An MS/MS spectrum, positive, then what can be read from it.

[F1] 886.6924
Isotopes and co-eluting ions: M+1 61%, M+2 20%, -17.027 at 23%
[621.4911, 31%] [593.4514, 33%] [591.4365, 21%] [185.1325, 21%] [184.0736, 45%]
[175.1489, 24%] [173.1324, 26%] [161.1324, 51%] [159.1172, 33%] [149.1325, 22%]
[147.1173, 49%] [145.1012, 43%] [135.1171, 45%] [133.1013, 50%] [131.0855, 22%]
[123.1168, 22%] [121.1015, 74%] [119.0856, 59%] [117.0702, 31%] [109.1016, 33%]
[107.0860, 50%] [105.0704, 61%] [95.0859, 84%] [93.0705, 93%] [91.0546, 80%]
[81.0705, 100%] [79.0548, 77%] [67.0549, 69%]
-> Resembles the [M+NH4]+ spectrum of TG 58:12 (m/z 940.7389); the precursor differs by -C4H6. So [M+NH4]+ of C57H88O6. The scaffold is a hypothesis. RT 762 s.
Peak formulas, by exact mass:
67.0549 C5H7+
79.0548 C6H7+
81.0705 C6H9+
91.0546 C7H7+
93.0705 C7H9+
95.0859 C7H11+
105.0704 C8H9+
107.0860 C8H11+
109.1016 C8H13+
117.0702 C9H9+
119.0856 C9H11+
121.1015 C9H13+
123.1168 C9H15+
131.0855 C10H11+
133.1013 C10H13+
135.1171 C10H15+
145.1012 C11H13+
147.1173 C11H15+
149.1325 C11H17+
159.1172 C12H15+
161.1324 C12H17+
173.1324 C13H17+
175.1489 C13H19+
185.1325 C14H17+

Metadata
Organism or sample type: Danio rerio
Mass spectrometer: Thermo Q Exactive HF-X Orbitrap
Preparation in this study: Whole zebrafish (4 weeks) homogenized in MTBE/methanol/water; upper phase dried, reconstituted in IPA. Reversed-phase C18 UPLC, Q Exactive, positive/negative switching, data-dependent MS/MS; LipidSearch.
Material: muscle
Time: 4 weeks
Genotype: wild type
Method: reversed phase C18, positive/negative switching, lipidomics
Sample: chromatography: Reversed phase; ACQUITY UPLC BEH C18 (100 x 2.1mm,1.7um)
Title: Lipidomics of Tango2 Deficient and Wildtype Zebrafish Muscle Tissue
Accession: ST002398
